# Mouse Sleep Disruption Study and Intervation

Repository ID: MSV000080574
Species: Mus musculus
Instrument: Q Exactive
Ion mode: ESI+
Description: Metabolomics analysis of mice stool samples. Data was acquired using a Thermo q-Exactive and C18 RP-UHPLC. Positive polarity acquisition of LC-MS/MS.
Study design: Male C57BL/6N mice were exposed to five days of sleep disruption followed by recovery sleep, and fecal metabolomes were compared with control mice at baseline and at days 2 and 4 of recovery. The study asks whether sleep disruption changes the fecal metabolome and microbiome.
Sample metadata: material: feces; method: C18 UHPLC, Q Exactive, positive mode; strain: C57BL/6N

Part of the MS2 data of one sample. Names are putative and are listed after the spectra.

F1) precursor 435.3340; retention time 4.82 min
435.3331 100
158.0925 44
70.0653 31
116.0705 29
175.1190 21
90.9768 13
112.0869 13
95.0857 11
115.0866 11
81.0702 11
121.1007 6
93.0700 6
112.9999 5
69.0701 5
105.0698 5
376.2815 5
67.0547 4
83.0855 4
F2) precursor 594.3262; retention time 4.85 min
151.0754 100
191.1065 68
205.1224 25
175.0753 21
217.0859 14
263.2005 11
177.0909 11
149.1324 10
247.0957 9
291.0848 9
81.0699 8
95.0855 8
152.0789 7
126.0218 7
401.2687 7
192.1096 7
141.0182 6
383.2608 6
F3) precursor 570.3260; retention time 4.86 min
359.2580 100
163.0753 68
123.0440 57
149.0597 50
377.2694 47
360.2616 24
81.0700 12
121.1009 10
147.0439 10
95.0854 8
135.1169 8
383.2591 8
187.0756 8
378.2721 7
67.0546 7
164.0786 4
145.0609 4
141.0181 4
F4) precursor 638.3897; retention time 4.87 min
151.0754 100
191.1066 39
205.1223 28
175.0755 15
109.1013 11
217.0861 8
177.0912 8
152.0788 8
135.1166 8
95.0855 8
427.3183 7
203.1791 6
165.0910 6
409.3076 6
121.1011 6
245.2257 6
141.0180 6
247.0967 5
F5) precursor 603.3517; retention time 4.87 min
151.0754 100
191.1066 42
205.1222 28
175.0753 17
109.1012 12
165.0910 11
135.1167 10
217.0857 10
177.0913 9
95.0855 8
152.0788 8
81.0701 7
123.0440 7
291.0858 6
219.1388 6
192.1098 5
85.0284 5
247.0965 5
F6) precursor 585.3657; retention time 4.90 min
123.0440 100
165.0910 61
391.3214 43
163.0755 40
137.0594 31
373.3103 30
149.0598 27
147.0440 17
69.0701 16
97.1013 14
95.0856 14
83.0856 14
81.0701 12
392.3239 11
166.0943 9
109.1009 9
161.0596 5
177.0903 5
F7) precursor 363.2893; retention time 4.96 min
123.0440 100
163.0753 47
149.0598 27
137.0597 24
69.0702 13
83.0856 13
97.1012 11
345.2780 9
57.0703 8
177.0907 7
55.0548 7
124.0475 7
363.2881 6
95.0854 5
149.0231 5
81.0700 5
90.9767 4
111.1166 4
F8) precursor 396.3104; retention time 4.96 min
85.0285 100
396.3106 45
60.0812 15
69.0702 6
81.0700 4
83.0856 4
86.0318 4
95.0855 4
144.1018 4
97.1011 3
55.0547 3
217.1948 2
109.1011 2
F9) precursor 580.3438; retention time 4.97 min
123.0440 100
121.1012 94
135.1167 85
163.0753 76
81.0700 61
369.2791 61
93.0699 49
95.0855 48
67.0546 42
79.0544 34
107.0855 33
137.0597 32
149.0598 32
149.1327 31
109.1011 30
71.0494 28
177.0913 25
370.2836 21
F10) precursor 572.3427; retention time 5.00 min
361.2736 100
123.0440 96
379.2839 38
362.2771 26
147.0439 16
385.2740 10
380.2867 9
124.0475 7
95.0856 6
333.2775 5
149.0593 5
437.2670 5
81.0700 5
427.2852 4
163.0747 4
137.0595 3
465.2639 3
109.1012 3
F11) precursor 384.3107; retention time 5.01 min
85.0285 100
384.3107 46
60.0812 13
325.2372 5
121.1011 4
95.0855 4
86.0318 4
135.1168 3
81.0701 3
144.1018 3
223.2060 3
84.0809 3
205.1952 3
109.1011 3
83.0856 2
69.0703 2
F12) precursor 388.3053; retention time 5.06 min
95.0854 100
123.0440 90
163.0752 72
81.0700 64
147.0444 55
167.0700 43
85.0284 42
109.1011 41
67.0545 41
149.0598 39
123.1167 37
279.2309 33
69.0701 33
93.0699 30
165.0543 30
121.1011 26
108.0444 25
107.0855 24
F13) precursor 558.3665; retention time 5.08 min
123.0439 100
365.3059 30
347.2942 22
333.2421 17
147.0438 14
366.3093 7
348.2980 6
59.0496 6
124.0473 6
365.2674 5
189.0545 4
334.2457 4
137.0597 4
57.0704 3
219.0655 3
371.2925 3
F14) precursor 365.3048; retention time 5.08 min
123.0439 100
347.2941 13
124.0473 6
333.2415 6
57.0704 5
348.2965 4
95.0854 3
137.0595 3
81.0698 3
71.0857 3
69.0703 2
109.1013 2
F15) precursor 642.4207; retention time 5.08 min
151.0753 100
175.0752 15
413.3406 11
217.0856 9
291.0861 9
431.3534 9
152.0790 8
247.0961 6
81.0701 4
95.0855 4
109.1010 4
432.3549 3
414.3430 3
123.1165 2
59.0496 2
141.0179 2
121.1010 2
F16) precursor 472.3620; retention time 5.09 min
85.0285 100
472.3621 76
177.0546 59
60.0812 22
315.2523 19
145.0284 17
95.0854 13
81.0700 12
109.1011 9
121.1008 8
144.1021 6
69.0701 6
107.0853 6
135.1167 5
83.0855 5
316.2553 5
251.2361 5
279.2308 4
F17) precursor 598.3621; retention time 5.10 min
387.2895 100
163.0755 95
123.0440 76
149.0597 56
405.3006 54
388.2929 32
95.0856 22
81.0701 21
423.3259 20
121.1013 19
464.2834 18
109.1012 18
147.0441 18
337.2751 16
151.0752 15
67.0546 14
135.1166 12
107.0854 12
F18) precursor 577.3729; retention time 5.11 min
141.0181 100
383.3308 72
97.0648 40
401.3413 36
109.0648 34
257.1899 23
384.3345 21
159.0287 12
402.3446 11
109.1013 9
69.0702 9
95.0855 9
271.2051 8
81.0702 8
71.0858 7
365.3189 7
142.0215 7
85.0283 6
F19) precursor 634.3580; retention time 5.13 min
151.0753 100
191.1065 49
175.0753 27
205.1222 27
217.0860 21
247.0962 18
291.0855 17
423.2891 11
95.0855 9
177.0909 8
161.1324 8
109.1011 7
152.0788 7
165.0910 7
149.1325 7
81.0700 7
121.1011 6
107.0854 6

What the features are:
F1 (435.3340): C24H43N4O3+; most likely C24H42N4O3 as [M+H]+. No structure assigned.
Peak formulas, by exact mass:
  m/z 67.0547 C5H7+
  m/z 69.0701 C5H9+
  m/z 70.0653 C4H8N+
  m/z 81.0702 C6H9+
  m/z 83.0855 C6H11+
  m/z 93.0700 C7H9+
  m/z 95.0857 C7H11+
  m/z 105.0698 C8H9+
  m/z 112.0869 C5H10N3+
  m/z 115.0866 C5H11N2O+
  m/z 116.0705 C5H10NO2+
  m/z 121.1007 C9H13+
  m/z 158.0925 C6H12N3O2+
  m/z 175.1190 C6H15N4O2+
  m/z 376.2815 C21H36N4O2+•
  m/z 435.3331 precursor
F2 (594.3262): C31H48NO10+; most likely C31H44O10 as [M+NH4]+. No structure assigned.
Peak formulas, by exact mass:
  m/z 81.0699 C6H9+
  m/z 95.0855 C7H11+
  m/z 141.0182 C6H5O4+
  m/z 149.1324 C11H17+
  m/z 151.0754 C9H11O2+
  m/z 175.0753 C11H11O2+
  m/z 177.0909 C11H13O2+
  m/z 191.1065 C12H15O2+
  m/z 205.1224 C13H17O2+
  m/z 217.0859 C13H13O3+
  m/z 247.0957 C14H15O4+
  m/z 263.2005 C17H27O2+
  m/z 291.0848 C15H15O6+
  m/z 401.2687 C25H37O4+
F3 (570.3260): C29H48NO10+; most likely C29H44O10 as [M+NH4]+. No structure assigned. Confidence 0.98.
Peak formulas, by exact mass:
  m/z 67.0546 C5H7+
  m/z 81.0700 C6H9+
  m/z 95.0854 C7H11+
  m/z 121.1009 C9H13+
  m/z 123.0440 C7H7O2+
  m/z 135.1169 C10H15+
  m/z 141.0181 C6H5O4+
  m/z 147.0439 C9H7O2+
  m/z 149.0597 C9H9O2+
  m/z 163.0753 C10H11O2+
  m/z 187.0756 C12H11O2+
  m/z 359.2580 C23H35O3+
  m/z 377.2694 C23H37O4+
F4 (638.3897): C34H56NO10+; most likely C34H52O10 as [M+NH4]+. No structure assigned. Confidence 0.98.
Peak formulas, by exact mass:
  m/z 95.0855 C7H11+
  m/z 109.1013 C8H13+
  m/z 121.1011 C9H13+
  m/z 135.1166 C10H15+
  m/z 141.0180 C6H5O4+
  m/z 151.0754 C9H11O2+
  m/z 165.0910 C10H13O2+
  m/z 175.0755 C11H11O2+
  m/z 177.0912 C11H13O2+
  m/z 191.1066 C12H15O2+
  m/z 203.1791 C15H23+
  m/z 205.1223 C13H17O2+
  m/z 217.0861 C13H13O3+
  m/z 245.2257 C18H29+
  m/z 247.0967 C14H15O4+
  m/z 409.3076 C28H41O2+
  m/z 427.3183 C28H43O3+
F5 (603.3517): The ion is C34H51O9+. Confidence 0.92.
Peak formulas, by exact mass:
  m/z 81.0701 C6H9+
  m/z 85.0284 C4H5O2+
  m/z 95.0855 C7H11+
  m/z 109.1012 C8H13+
  m/z 123.0440 C7H7O2+
  m/z 135.1167 C10H15+
  m/z 151.0754 C9H11O2+
  m/z 165.0910 C10H13O2+
  m/z 175.0753 C11H11O2+
  m/z 177.0913 C11H13O2+
  m/z 191.1066 C12H15O2+
  m/z 205.1222 C13H17O2+
  m/z 217.0857 C13H13O3+
  m/z 219.1388 C14H19O2+
  m/z 247.0965 C14H15O4+
  m/z 291.0858 C15H15O6+
F6 (585.3657): C31H53O10+; most likely C31H52O10 as [M+H]+. No structure assigned. Confidence 0.97.
Peak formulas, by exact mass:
  m/z 69.0701 C5H9+
  m/z 81.0701 C6H9+
  m/z 83.0856 C6H11+
  m/z 95.0856 C7H11+
  m/z 97.1013 C7H13+
  m/z 109.1009 C8H13+
  m/z 123.0440 C7H7O2+
  m/z 137.0594 C8H9O2+
  m/z 147.0440 C9H7O2+
  m/z 149.0598 C9H9O2+
  m/z 161.0596 C10H9O2+
  m/z 163.0755 C10H11O2+
  m/z 165.0910 C10H13O2+
  m/z 177.0903 C11H13O2+
  m/z 373.3103 C25H41O2+
  m/z 391.3214 C25H43O3+
F7 (363.2893): The ion is C23H39O3+.
Peak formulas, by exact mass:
  m/z 55.0548 C4H7+
  m/z 57.0703 C4H9+
  m/z 69.0702 C5H9+
  m/z 81.0700 C6H9+
  m/z 83.0856 C6H11+
  m/z 95.0854 C7H11+
  m/z 97.1012 C7H13+
  m/z 111.1166 C8H15+
  m/z 123.0440 C7H7O2+
  m/z 137.0597 C8H9O2+
  m/z 149.0598 C9H9O2+
  m/z 163.0753 C10H11O2+
  m/z 177.0907 C11H13O2+
  m/z 345.2780 C23H37O2+ (loss of H2O)
  m/z 363.2881 precursor
F8 (396.3104): acylcarnitine; CAR 16:2; C23H41NO4; [M+H]+.
Peak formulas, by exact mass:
  m/z 60.0812 C3H10N+
  m/z 69.0702 C5H9+
  m/z 81.0700 C6H9+
  m/z 85.0285 C4H5O2+
  m/z 396.3106 precursor
F9 (580.3438): C31H50NO9+; most likely C31H46O9 as [M+NH4]+. No structure assigned.
Peak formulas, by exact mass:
  m/z 67.0546 C5H7+
  m/z 71.0494 C4H7O+
  m/z 79.0544 C6H7+
  m/z 81.0700 C6H9+
  m/z 93.0699 C7H9+
  m/z 95.0855 C7H11+
  m/z 107.0855 C8H11+
  m/z 109.1011 C8H13+
  m/z 121.1012 C9H13+
  m/z 123.0440 C7H7O2+
  m/z 135.1167 C10H15+
  m/z 137.0597 C8H9O2+
  m/z 149.0598 C9H9O2+
  m/z 149.1327 C11H17+
  m/z 163.0753 C10H11O2+
  m/z 177.0913 C11H13O2+
  m/z 369.2791 C25H37O2+
F10 (572.3427): C29H50NO10+; most likely C29H46O10 as [M+NH4]+. No structure assigned.
Possible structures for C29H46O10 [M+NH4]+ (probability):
  O=C(O)CCCCCCCCCCCCCCCCc1cc(O)cc(OC2OC(C(=O)O)C(O)C(O)C2O)c1 (in silico) 17%
  none of these 83%
Peak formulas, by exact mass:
  m/z 81.0700 C6H9+
  m/z 95.0856 C7H11+
  m/z 123.0440 C7H7O2+
  m/z 147.0439 C9H7O2+
  m/z 149.0593 C9H9O2+
  m/z 163.0747 C10H11O2+
  m/z 333.2775 C22H37O2+
  m/z 361.2736 C23H37O3+
  m/z 379.2839 C23H39O4+
  m/z 427.2852 C27H39O4+
  m/z 437.2670 C28H37O4+
F11 (384.3107): Level 3: CAR 15:1 | C22H41NO4 | [M+H]+.
Peak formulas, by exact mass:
  m/z 60.0812 C3H10N+
  m/z 85.0285 C4H5O2+
  m/z 325.2372 C19H33O4+ (loss of C3H9N)
  m/z 384.3107 precursor
F12 (388.3053): [M+H]+ of CAR 14:0;O, C21H41NO5 (rule-based lipid annotation).
Peak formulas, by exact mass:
  m/z 67.0545 C5H7+
  m/z 69.0701 C5H9+
  m/z 81.0700 C6H9+
  m/z 85.0284 C4H5O2+
  m/z 93.0699 C7H9+
  m/z 95.0854 C7H11+
  m/z 107.0855 C8H11+
  m/z 108.0444 C6H6NO+
  m/z 109.1011 C8H13+
  m/z 121.1011 C9H13+
  m/z 123.0440 C7H7O2+
  m/z 123.1167 C9H15+
  m/z 147.0444 C9H7O2+
  m/z 149.0598 C9H9O2+
  m/z 163.0752 C10H11O2+
  m/z 165.0543 C9H9O3+
  m/z 167.0700 C9H11O3+
  m/z 279.2309 C18H31O2+
F13 (558.3665): C29H52NO9+; most likely C29H48O9 as [M+NH4]+. No structure assigned.
Peak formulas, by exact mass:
  m/z 59.0496 C3H7O+
  m/z 123.0439 C7H7O2+
  m/z 147.0438 C9H7O2+
  m/z 189.0545 C11H9O3+
  m/z 333.2421 C21H33O3+
  m/z 347.2942 C23H39O2+
  m/z 365.2674 C22H37O4+
  m/z 365.3059 C23H41O3+
F14 (365.3048): The ion is C23H41O3+. Co-elutes with F13, which gives this ion as a fragment: possibly formed in the source.
Peak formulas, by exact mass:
  m/z 57.0704 C4H9+
  m/z 123.0439 C7H7O2+
  m/z 347.2941 C23H39O2+ (loss of H2O)
F15 (642.4207): C34H60NO10+; most likely C34H56O10 as [M+NH4]+. No structure assigned. Confidence 0.94.
Peak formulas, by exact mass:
  m/z 81.0701 C6H9+
  m/z 151.0753 C9H11O2+
  m/z 175.0752 C11H11O2+
  m/z 217.0856 C13H13O3+
  m/z 247.0961 C14H15O4+
  m/z 291.0861 C15H15O6+
  m/z 413.3406 C28H45O2+
  m/z 431.3534 C28H47O3+
F16 (472.3620): [M+H]+ of CAR 19:1;O2, C26H49NO6 (rule-based lipid annotation).
Peak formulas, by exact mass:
  m/z 60.0812 C3H10N+
  m/z 69.0701 C5H9+
  m/z 81.0700 C6H9+
  m/z 83.0855 C6H11+
  m/z 85.0285 C4H5O2+
  m/z 95.0854 C7H11+
  m/z 107.0853 C8H11+
  m/z 109.1011 C8H13+
  m/z 121.1008 C9H13+
  m/z 135.1167 C10H15+
  m/z 144.1021 C7H14NO2+
  m/z 145.0284 C9H5O2+
  m/z 177.0546 C10H9O3+
  m/z 251.2361 C17H31O+
  m/z 279.2308 C18H31O2+
  m/z 315.2523 C18H35O4+
  m/z 472.3621 precursor
F17 (598.3621): C31H52NO10+; most likely C31H48O10 as [M+NH4]+. No structure assigned. Confidence 0.94.
Peak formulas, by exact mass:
  m/z 67.0546 C5H7+
  m/z 81.0701 C6H9+
  m/z 95.0856 C7H11+
  m/z 107.0854 C8H11+
  m/z 109.1012 C8H13+
  m/z 121.1013 C9H13+
  m/z 123.0440 C7H7O2+
  m/z 135.1166 C10H15+
  m/z 147.0441 C9H7O2+
  m/z 149.0597 C9H9O2+
  m/z 151.0752 C9H11O2+
  m/z 163.0755 C10H11O2+
  m/z 337.2751 C21H37O3+
  m/z 387.2895 C25H39O3+
  m/z 405.3006 C25H41O4+
  m/z 423.3259 C29H43O2+
  m/z 464.2834 C22H42NO9+
F18 (577.3729): C33H53O8+; most likely C33H52O8 as [M+H]+. No structure assigned. Confidence 0.92.
Peak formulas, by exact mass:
  m/z 69.0702 C5H9+
  m/z 71.0858 C5H11+
  m/z 81.0702 C6H9+
  m/z 85.0283 C4H5O2+
  m/z 95.0855 C7H11+
  m/z 97.0648 C6H9O+
  m/z 109.0648 C7H9O+
  m/z 109.1013 C8H13+
  m/z 141.0181 C6H5O4+
  m/z 159.0287 C6H7O5+
  m/z 257.1899 C18H25O+
  m/z 271.2051 C19H27O+
  m/z 365.3189 C27H41+
  m/z 383.3308 C27H43O+
  m/z 401.3413 C27H45O2+
F19 (634.3580): C34H52NO10+; most likely C34H48O10 as [M+NH4]+. No structure assigned. Confidence 0.98.
Peak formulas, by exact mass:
  m/z 81.0700 C6H9+
  m/z 95.0855 C7H11+
  m/z 107.0854 C8H11+
  m/z 109.1011 C8H13+
  m/z 121.1011 C9H13+
  m/z 149.1325 C11H17+
  m/z 151.0753 C9H11O2+
  m/z 161.1324 C12H17+
  m/z 165.0910 C10H13O2+
  m/z 175.0753 C11H11O2+
  m/z 177.0909 C11H13O2+
  m/z 191.1065 C12H15O2+
  m/z 205.1222 C13H17O2+
  m/z 217.0860 C13H13O3+
  m/z 247.0962 C14H15O4+
  m/z 291.0855 C15H15O6+
  m/z 423.2891 C28H39O3+
